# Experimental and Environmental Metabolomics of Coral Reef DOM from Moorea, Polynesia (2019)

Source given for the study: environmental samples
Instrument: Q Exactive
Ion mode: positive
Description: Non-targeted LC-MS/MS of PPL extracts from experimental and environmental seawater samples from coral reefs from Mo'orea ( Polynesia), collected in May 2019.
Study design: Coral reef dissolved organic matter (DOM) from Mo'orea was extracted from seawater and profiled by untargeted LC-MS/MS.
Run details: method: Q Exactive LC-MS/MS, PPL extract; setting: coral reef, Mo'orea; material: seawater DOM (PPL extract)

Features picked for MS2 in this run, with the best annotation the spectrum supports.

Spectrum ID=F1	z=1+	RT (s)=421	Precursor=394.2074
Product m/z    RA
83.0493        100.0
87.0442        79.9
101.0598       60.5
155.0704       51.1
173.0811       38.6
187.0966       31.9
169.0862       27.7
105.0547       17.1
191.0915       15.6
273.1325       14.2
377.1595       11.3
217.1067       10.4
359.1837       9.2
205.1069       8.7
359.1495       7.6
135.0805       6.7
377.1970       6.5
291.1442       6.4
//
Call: Ion C17H32NO9+, likely [M+NH4]+ of C17H28O9; structure open. Likely class: Carboxylic acids and derivatives. (p = 0.99).
Chance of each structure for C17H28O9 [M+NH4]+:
9% CCC(O)CC(=O)OC(C)CC(=O)OC(C)CC(=O)OC(C)CC(=O)O (in silico)
3% COC(=O)CC(C)OC(=O)CC(C)OC(=O)CC(C)OC(=O)CC(C)O (in silico)
88% not listed
Fragment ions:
83.0493: C5H7O+
87.0442: C4H7O2+
101.0598: C5H9O2+
105.0547: C4H9O3+
135.0805: C9H11O+
155.0704: C8H11O3+
169.0862: C9H13O3+
173.0811: C8H13O4+
187.0966: C9H15O4+
191.0915: C8H15O5+
205.1069: C9H17O5+
217.1067: C10H17O5+
273.1325: C13H21O6+
291.1442: C13H23O7+

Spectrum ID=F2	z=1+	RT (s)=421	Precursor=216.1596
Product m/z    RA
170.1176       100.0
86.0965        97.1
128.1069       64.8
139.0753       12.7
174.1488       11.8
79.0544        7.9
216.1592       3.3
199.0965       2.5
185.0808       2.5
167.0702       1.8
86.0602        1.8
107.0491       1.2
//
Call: [M+H]+ of C11H21NO3: Ethyl 3-(N-butylacetamido)propionate, CCCCN(CCC(=O)OCC)C(C)=O. Likely class: Carboxylic acids and derivatives. (p = 0.96).
Chance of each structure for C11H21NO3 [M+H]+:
96% Ethyl 3-(N-butylacetamido)propionate, CCCCN(CCC(=O)OCC)C(C)=O
4% not listed
Fragment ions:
79.0544: C6H7+
86.0965: C5H12N+
128.1069: C7H14NO+ from *CN(CCCC)C(C)=O
139.0753: C8H11O2+
170.1176: C9H16NO2+
174.1488: C9H20NO2+
216.1592: C11H22NO3+ precursor

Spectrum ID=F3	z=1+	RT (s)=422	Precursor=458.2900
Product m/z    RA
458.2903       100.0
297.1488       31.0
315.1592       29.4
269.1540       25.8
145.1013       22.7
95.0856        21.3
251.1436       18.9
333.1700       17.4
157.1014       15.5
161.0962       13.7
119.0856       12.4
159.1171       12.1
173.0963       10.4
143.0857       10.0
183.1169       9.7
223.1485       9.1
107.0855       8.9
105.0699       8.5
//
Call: Ion formula C27H40NO5+; adduct and structure open. (p = 0.97).
Fragment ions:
95.0856: C7H11+
105.0699: C8H9+
107.0855: C8H11+
119.0856: C9H11+
143.0857: C11H11+
145.1013: C11H13+
157.1014: C12H13+
159.1171: C12H15+
161.0962: C11H13O+
173.0963: C12H13O+
183.1169: C14H15+
223.1485: C17H19+
251.1436: C18H19O+
269.1540: C18H21O2+
297.1488: C19H21O3+
315.1592: C19H23O4+
333.1700: C19H25O5+
458.2903: C27H40NO5+ precursor

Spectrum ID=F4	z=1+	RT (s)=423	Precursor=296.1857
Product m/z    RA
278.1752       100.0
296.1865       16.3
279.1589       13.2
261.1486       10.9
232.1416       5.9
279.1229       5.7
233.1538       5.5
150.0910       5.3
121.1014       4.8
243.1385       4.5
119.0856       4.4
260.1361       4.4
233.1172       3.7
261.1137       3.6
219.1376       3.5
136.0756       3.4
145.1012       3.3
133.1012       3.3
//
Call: Ion formula C16H26NO4+; adduct and structure open. (p = 1.00).
Fragment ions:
119.0856: C9H11+
121.1014: C9H13+
150.0910: C9H12NO+
233.1538: C15H21O2+
243.1385: C16H19O2+
261.1486: C16H21O3+
278.1752: C16H24NO3+
279.1589: C16H23O4+
296.1865: C16H26NO4+ precursor

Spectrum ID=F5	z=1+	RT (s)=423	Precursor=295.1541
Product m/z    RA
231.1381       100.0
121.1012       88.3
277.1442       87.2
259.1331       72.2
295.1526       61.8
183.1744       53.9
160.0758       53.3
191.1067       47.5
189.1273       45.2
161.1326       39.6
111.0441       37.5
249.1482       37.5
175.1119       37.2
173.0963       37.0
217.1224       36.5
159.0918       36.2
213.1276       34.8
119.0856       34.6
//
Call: Ion formula C16H23O5+; adduct and structure open. (p = 1.00).
Fragment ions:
111.0441: C6H7O2+
119.0856: C9H11+
121.1012: C9H13+
161.1326: C12H17+
173.0963: C12H13O+
175.1119: C12H15O+
189.1273: C13H17O+
191.1067: C12H15O2+
213.1276: C15H17O+
217.1224: C14H17O2+
231.1381: C15H19O2+
249.1482: C15H21O3+
259.1331: C16H19O3+
277.1442: C16H21O4+
295.1526: C16H23O5+ precursor

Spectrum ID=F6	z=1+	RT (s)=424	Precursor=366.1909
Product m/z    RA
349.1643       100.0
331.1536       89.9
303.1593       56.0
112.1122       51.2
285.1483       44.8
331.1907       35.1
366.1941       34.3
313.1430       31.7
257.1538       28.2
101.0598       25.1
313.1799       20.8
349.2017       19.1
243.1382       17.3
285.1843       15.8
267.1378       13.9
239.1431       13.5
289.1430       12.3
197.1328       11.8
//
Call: Ion formula C19H28NO6+; adduct and structure open. (p = 1.00).
Fragment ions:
101.0598: C5H9O2+
197.1328: C15H17+
239.1431: C17H19O+
243.1382: C16H19O2+
257.1538: C17H21O2+
267.1378: C18H19O2+
285.1483: C18H21O3+
289.1430: C17H21O4+
303.1593: C18H23O4+
313.1430: C19H21O4+
331.1536: C19H23O5+
349.1643: C19H25O6+
366.1941: C19H28NO6+ precursor

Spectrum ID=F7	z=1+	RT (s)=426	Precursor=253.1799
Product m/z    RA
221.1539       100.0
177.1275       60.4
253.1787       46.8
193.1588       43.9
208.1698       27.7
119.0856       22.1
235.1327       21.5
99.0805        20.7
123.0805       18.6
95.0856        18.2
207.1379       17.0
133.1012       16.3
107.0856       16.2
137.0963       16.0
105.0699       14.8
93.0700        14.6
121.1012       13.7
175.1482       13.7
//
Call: Ion C15H25O3+, likely [M+H]+ of C15H24O3; structure open. (p = 0.89).
Fragment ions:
93.0700: C7H9+
95.0856: C7H11+
99.0805: C6H11O+
105.0699: C8H9+
107.0856: C8H11+
119.0856: C9H11+
121.1012: C9H13+
123.0805: C8H11O+
133.1012: C10H13+
137.0963: C9H13O+
175.1482: C13H19+
177.1275: C12H17O+
193.1588: C13H21O+
207.1379: C13H19O2+
221.1539: C14H21O2+
253.1787: C15H25O3+ precursor

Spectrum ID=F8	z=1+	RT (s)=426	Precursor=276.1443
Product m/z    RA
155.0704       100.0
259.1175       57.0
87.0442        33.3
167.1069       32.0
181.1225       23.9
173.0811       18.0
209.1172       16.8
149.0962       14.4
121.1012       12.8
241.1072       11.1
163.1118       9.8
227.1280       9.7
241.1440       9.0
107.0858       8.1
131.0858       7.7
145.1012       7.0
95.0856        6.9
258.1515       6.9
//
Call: Ion formula C12H22NO6+; adduct and structure open. (p = 0.98).
Fragment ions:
87.0442: C4H7O2+
95.0856: C7H11+
107.0858: C8H11+
121.1012: C9H13+
131.0858: C10H11+
145.1012: C11H13+
149.0962: C10H13O+
155.0704: C8H11O3+
163.1118: C11H15O+
167.1069: C10H15O2+
173.0811: C8H13O4+
181.1225: C11H17O2+
241.1072: C12H17O5+
259.1175: C12H19O6+

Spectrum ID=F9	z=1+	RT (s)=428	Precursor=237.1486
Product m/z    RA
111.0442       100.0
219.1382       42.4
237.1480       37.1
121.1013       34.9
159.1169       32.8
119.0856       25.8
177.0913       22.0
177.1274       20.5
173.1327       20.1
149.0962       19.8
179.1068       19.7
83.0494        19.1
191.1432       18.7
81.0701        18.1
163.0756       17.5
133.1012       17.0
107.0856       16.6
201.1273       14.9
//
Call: Ion C14H21O3+, likely [M+H]+ of C14H20O3; structure open. (p = 0.88).
Fragment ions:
81.0701: C6H9+
83.0494: C5H7O+
107.0856: C8H11+
111.0442: C6H7O2+
119.0856: C9H11+
121.1013: C9H13+
133.1012: C10H13+
149.0962: C10H13O+
159.1169: C12H15+
163.0756: C10H11O2+
173.1327: C13H17+
177.0913: C11H13O2+
177.1274: C12H17O+
179.1068: C11H15O2+
191.1432: C13H19O+
201.1273: C14H17O+
219.1382: C14H19O2+
237.1480: C14H21O3+ precursor

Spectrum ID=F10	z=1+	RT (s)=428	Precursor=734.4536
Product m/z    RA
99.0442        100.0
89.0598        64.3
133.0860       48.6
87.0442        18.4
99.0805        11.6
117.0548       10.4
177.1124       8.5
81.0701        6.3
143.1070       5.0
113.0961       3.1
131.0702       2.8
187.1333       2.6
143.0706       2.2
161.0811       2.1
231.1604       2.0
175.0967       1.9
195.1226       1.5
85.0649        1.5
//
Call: Ion C33H68NO16+, likely [M+NH4]+ of C33H64O16; structure open. (p = 0.97).
Fragment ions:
81.0701: C6H9+
87.0442: C4H7O2+
89.0598: C4H9O2+
99.0442: C5H7O2+
99.0805: C6H11O+
117.0548: C5H9O3+
133.0860: C6H13O3+
143.1070: C8H15O2+
177.1124: C8H17O4+

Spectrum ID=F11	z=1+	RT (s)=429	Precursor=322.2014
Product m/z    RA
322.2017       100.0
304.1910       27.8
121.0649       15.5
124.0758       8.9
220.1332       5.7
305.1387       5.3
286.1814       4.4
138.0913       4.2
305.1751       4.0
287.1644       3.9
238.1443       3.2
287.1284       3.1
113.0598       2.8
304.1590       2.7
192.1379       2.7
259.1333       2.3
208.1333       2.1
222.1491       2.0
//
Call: Ion formula C18H28NO4+; adduct and structure open. (p = 1.00).
Fragment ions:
113.0598: C6H9O2+
121.0649: C8H9O+
124.0758: C7H10NO+
138.0913: C8H12NO+
192.1379: C12H18NO+
208.1333: C12H18NO2+
220.1332: C13H18NO2+
222.1491: C13H20NO2+
238.1443: C13H20NO3+
259.1333: C16H19O3+
287.1644: C18H23O3+
304.1910: C18H26NO3+
305.1751: C18H25O4+
322.2017: C18H28NO4+ precursor

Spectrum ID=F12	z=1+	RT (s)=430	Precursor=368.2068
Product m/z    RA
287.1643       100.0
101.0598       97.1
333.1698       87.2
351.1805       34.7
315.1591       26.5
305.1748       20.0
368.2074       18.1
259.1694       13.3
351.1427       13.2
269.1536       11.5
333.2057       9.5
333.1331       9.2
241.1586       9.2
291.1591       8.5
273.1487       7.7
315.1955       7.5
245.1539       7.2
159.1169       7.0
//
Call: Ion C19H30NO6+, likely [M+NH4]+ of C19H26O6; structure open. (p = 0.98).
Fragment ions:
101.0598: C5H9O2+
159.1169: C12H15+
241.1586: C17H21O+
245.1539: C16H21O2+
259.1694: C17H23O2+
269.1536: C18H21O2+
273.1487: C17H21O3+
287.1643: C18H23O3+
291.1591: C17H23O4+
305.1748: C18H25O4+
315.1591: C19H23O4+
333.1698: C19H25O5+
351.1805: C19H27O6+
368.2074: C19H30NO6+ precursor

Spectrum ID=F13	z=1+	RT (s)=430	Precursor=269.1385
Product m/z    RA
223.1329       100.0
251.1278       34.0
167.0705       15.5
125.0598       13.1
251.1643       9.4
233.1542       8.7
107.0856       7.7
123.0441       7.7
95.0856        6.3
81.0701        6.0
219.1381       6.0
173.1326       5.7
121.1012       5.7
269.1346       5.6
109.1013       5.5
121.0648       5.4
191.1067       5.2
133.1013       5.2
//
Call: Ion C14H21O5+, likely [M+H]+ of C14H20O5; structure open. (p = 0.96).
Fragment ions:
81.0701: C6H9+
95.0856: C7H11+
107.0856: C8H11+
109.1013: C8H13+
121.0648: C8H9O+
121.1012: C9H13+
123.0441: C7H7O2+
125.0598: C7H9O2+
133.1013: C10H13+
167.0705: C9H11O3+
173.1326: C13H17+
191.1067: C12H15O2+
223.1329: C13H19O3+
251.1278: C14H19O4+

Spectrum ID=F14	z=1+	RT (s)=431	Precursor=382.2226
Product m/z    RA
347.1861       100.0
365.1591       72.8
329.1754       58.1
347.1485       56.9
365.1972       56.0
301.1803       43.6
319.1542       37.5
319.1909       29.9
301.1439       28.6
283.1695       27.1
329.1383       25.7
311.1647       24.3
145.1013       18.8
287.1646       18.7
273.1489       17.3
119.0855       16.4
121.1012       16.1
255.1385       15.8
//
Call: Ion C20H32NO6+, likely [M+NH4]+ of C20H28O6; structure open. (p = 0.95).
Fragment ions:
119.0855: C9H11+
121.1012: C9H13+
145.1013: C11H13+
255.1385: C17H19O2+
273.1489: C17H21O3+
283.1695: C19H23O2+
287.1646: C18H23O3+
301.1439: C18H21O4+
301.1803: C19H25O3+
311.1647: C20H23O3+
319.1542: C18H23O5+
319.1909: C19H27O4+
329.1754: C20H25O4+
347.1861: C20H27O5+
365.1972: C20H29O6+

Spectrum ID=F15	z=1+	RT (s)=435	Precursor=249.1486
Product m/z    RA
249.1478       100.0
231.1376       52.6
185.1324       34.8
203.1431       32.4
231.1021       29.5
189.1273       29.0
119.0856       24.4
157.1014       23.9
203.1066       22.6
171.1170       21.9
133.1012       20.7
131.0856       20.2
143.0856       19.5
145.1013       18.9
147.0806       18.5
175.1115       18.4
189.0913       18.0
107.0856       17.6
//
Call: Ion formula C15H21O3+; adduct and structure open. Likely class: Prenol lipids. (p = 1.00).
Fragment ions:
107.0856: C8H11+
119.0856: C9H11+
131.0856: C10H11+
133.1012: C10H13+
143.0856: C11H11+
145.1013: C11H13+
147.0806: C10H11O+
157.1014: C12H13+
171.1170: C13H15+
175.1115: C12H15O+
185.1324: C14H17+
189.0913: C12H13O2+
189.1273: C13H17O+
203.1066: C13H15O2+
203.1431: C14H19O+
231.1376: C15H19O2+
249.1478: C15H21O3+ precursor

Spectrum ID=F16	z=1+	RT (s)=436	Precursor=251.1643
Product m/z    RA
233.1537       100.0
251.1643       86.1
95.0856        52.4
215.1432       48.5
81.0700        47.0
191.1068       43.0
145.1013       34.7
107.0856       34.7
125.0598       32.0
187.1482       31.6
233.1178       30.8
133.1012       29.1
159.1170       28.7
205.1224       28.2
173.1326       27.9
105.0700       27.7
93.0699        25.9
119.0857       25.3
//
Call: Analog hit: parthenolide | C=C1C(=O)OC2C1CCC(C)=CCCC1(C)OC21 | [M+H]+ | delta +2.0157 | +H2. That gives C15H22O3 ([M+H]+). The link is tentative.
Fragment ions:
81.0700: C6H9+
93.0699: C7H9+
95.0856: C7H11+
105.0700: C8H9+
107.0856: C8H11+
119.0857: C9H11+
133.1012: C10H13+
145.1013: C11H13+
159.1170: C12H15+
173.1326: C13H17+
187.1482: C14H19+
191.1068: C12H15O2+
205.1224: C13H17O2+
215.1432: C15H19O+
233.1537: C15H21O2+
251.1643: C15H23O3+ precursor

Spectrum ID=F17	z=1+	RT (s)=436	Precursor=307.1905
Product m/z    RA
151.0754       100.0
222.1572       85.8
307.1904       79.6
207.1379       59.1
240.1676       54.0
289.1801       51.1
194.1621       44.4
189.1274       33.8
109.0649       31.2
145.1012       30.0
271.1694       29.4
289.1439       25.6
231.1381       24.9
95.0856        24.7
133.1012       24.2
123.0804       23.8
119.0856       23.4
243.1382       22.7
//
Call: Ion formula C18H27O4+; adduct and structure open. (p = 1.00).
Fragment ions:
95.0856: C7H11+
109.0649: C7H9O+
119.0856: C9H11+
123.0804: C8H11O+
133.1012: C10H13+
145.1012: C11H13+
151.0754: C9H11O2+
189.1274: C13H17O+
207.1379: C13H19O2+
231.1381: C15H19O2+
243.1382: C16H19O2+
271.1694: C18H23O2+
289.1801: C18H25O3+
307.1904: C18H27O4+ precursor

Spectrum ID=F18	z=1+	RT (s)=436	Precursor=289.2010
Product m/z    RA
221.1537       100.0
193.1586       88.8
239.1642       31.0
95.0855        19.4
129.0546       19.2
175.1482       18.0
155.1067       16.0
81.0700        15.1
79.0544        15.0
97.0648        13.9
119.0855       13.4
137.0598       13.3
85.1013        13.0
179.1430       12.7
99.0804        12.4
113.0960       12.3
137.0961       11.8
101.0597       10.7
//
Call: Ion C15H29O5+, likely [M+H]+ of C15H28O5; structure open. (p = 1.00).
Fragment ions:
79.0544: C6H7+
81.0700: C6H9+
85.1013: C6H13+
95.0855: C7H11+
97.0648: C6H9O+
99.0804: C6H11O+
101.0597: C5H9O2+
113.0960: C7H13O+
119.0855: C9H11+
129.0546: C6H9O3+
137.0598: C8H9O2+
137.0961: C9H13O+
155.1067: C9H15O2+
175.1482: C13H19+
179.1430: C12H19O+
193.1586: C13H21O+
221.1537: C14H21O2+
239.1642: C14H23O3+

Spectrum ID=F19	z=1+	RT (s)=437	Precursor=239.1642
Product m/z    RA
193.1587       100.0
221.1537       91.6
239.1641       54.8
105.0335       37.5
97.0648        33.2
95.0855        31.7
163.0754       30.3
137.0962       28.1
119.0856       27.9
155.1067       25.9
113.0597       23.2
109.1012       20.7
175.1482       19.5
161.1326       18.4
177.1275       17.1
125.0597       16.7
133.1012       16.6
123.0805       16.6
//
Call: Ion formula C14H23O3+; adduct and structure open. (p = 1.00).
Fragment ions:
95.0855: C7H11+
97.0648: C6H9O+
105.0335: C7H5O+
109.1012: C8H13+
113.0597: C6H9O2+
119.0856: C9H11+
123.0805: C8H11O+
125.0597: C7H9O2+
133.1012: C10H13+
137.0962: C9H13O+
155.1067: C9H15O2+
161.1326: C12H17+
175.1482: C13H19+
177.1275: C12H17O+
193.1587: C13H21O+
221.1537: C14H21O2+
239.1641: C14H23O3+ precursor

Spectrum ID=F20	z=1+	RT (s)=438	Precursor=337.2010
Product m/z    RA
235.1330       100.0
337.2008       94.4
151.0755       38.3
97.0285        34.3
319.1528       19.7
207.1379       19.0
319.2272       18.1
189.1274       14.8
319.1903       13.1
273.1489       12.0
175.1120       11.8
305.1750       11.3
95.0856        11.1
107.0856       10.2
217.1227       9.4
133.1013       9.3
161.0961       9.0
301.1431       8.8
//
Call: Ion formula C19H29O5+; adduct and structure open. (p = 1.00).
Fragment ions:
95.0856: C7H11+
97.0285: C5H5O2+
107.0856: C8H11+
133.1013: C10H13+
151.0755: C9H11O2+
161.0961: C11H13O+
175.1120: C12H15O+
189.1274: C13H17O+
207.1379: C13H19O2+
217.1227: C14H17O2+
235.1330: C14H19O3+
273.1489: C17H21O3+
305.1750: C18H25O4+
319.1903: C19H27O4+
337.2008: C19H29O5+ precursor

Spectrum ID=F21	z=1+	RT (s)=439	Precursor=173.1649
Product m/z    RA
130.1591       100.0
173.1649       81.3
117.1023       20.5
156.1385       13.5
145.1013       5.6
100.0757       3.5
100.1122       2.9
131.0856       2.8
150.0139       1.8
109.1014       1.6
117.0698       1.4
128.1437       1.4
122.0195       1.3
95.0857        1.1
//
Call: Ion C9H21N2O+, likely [M+H]+ of C9H20N2O; structure open. Likely class: Organic carbonic acids and derivatives. (p = 0.99).
Chance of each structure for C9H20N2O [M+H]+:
46% 1,1-dibutylurea, CCCCN(CCCC)C(N)=O
54% not listed
Fragment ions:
117.1023: C5H13N2O+
130.1591: C8H20N+
156.1385: C9H18NO+
173.1649: C9H21N2O+ precursor

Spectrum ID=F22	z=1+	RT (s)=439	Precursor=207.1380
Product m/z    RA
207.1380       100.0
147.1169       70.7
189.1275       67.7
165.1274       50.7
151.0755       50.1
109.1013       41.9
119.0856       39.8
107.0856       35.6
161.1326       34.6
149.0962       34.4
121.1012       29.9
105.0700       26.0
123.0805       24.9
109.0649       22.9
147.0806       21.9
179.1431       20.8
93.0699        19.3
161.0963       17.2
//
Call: Ion formula C13H19O2+; adduct and structure open. May be an in-source fragment. (p = 1.00).
Fragment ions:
93.0699: C7H9+
105.0700: C8H9+
107.0856: C8H11+
109.0649: C7H9O+
109.1013: C8H13+
119.0856: C9H11+
121.1012: C9H13+
123.0805: C8H11O+
147.0806: C10H11O+
147.1169: C11H15+
149.0962: C10H13O+
151.0755: C9H11O2+
161.0963: C11H13O+
161.1326: C12H17+
165.1274: C11H17O+
179.1431: C12H19O+
189.1275: C13H17O+
207.1380: C13H19O2+ precursor

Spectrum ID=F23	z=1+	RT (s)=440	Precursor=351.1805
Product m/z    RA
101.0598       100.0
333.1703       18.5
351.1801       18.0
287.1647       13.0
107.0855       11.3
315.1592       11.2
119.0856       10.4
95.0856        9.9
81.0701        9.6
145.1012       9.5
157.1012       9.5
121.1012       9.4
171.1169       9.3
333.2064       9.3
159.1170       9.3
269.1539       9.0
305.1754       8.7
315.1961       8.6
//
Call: Ion C19H27O6+, likely [M+H]+ of C19H26O6; structure open. (p = 0.89).
Fragment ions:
81.0701: C6H9+
95.0856: C7H11+
101.0598: C5H9O2+
107.0855: C8H11+
119.0856: C9H11+
121.1012: C9H13+
145.1012: C11H13+
157.1012: C12H13+
159.1170: C12H15+
171.1169: C13H15+
269.1539: C18H21O2+
287.1647: C18H23O3+
305.1754: C18H25O4+
315.1592: C19H23O4+
333.1703: C19H25O5+
351.1801: C19H27O6+ precursor

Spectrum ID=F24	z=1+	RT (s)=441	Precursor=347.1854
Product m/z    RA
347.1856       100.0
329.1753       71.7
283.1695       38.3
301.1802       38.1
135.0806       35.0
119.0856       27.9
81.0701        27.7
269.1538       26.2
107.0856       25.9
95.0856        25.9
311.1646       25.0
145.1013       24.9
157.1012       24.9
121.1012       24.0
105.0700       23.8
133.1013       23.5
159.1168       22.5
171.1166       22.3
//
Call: Ion formula C20H27O5+; adduct and structure open. (p = 1.00).
Fragment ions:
81.0701: C6H9+
95.0856: C7H11+
105.0700: C8H9+
107.0856: C8H11+
119.0856: C9H11+
121.1012: C9H13+
133.1013: C10H13+
135.0806: C9H11O+
145.1013: C11H13+
157.1012: C12H13+
159.1168: C12H15+
171.1166: C13H15+
269.1538: C18H21O2+
283.1695: C19H23O2+
301.1802: C19H25O3+
311.1646: C20H23O3+
329.1753: C20H25O4+
347.1856: C20H27O5+ precursor

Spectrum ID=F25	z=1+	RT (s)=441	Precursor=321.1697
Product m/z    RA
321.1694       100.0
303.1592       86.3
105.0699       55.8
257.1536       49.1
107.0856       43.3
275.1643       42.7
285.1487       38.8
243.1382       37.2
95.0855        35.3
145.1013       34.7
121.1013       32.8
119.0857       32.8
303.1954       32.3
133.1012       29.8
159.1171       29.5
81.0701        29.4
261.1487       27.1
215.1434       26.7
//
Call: Ion formula C18H25O5+; adduct and structure open. (p = 1.00).
Fragment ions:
81.0701: C6H9+
95.0855: C7H11+
105.0699: C8H9+
107.0856: C8H11+
119.0857: C9H11+
121.1013: C9H13+
133.1012: C10H13+
145.1013: C11H13+
159.1171: C12H15+
215.1434: C15H19O+
243.1382: C16H19O2+
257.1536: C17H21O2+
261.1487: C16H21O3+
275.1643: C17H23O3+
285.1487: C18H21O3+
303.1592: C18H23O4+
321.1694: C18H25O5+ precursor

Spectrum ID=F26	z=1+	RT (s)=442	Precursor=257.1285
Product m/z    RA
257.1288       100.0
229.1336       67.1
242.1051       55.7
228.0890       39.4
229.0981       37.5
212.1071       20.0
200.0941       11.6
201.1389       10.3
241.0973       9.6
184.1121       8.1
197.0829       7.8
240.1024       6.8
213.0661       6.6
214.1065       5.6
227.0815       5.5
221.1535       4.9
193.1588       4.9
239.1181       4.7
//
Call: Ion formula C15H17N2O2+; adduct and structure open. (p = 1.00).
Fragment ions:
184.1121: C13H14N+
197.0829: C13H11NO+•
200.0941: C12H12N2O+•
201.1389: C13H17N2+
212.1071: C14H14NO+
213.0661: C12H9N2O2+
227.0815: C13H11N2O2+
228.0890: C13H12N2O2+•
229.0981: C13H13N2O2+
229.1336: C14H17N2O+
239.1181: C15H15N2O+
240.1024: C15H14NO2+
241.0973: C14H13N2O2+
242.1051: C14H14N2O2+•
257.1288: C15H17N2O2+ precursor

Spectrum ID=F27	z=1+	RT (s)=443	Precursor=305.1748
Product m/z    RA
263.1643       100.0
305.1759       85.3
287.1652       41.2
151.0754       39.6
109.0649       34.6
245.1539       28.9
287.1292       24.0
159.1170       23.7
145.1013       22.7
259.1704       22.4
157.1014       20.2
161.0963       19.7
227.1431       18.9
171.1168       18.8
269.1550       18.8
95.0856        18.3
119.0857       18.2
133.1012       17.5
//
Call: Ion formula C18H25O4+; adduct and structure open. (p = 1.00).
Fragment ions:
95.0856: C7H11+
109.0649: C7H9O+
119.0857: C9H11+
133.1012: C10H13+
145.1013: C11H13+
151.0754: C9H11O2+
157.1014: C12H13+
159.1170: C12H15+
161.0963: C11H13O+
171.1168: C13H15+
227.1431: C16H19O+
245.1539: C16H21O2+
259.1704: C17H23O2+
263.1643: C16H23O3+
287.1652: C18H23O3+
305.1759: C18H25O4+ precursor

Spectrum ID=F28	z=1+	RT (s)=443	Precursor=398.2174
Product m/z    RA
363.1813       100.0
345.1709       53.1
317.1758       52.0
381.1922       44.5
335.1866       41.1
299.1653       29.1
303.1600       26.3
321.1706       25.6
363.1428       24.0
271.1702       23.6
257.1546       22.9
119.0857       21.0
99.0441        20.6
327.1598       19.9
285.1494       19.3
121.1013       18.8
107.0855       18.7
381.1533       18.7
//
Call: Ion C20H32NO7+, likely [M+NH4]+ of C20H28O7; structure open. (p = 0.97).
Fragment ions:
99.0441: C5H7O2+
107.0855: C8H11+
119.0857: C9H11+
121.1013: C9H13+
257.1546: C17H21O2+
271.1702: C18H23O2+
285.1494: C18H21O3+
299.1653: C19H23O3+
303.1600: C18H23O4+
317.1758: C19H25O4+
321.1706: C18H25O5+
327.1598: C20H23O4+
345.1709: C20H25O5+
363.1813: C20H27O6+

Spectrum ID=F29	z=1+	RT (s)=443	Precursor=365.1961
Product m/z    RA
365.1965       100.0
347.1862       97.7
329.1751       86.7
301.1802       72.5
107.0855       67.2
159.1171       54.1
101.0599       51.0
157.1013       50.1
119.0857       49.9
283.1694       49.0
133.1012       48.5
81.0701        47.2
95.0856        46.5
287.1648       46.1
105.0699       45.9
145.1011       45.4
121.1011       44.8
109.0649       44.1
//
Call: Ion C20H29O6+, likely [M+H]+ of C20H28O6; structure open. (p = 0.83).
Fragment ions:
81.0701: C6H9+
95.0856: C7H11+
101.0599: C5H9O2+
105.0699: C8H9+
107.0855: C8H11+
109.0649: C7H9O+
119.0857: C9H11+
121.1011: C9H13+
133.1012: C10H13+
145.1011: C11H13+
157.1013: C12H13+
159.1171: C12H15+
283.1694: C19H23O2+
287.1648: C18H23O3+
301.1802: C19H25O3+
329.1751: C20H25O4+
347.1862: C20H27O5+
365.1965: C20H29O6+ precursor
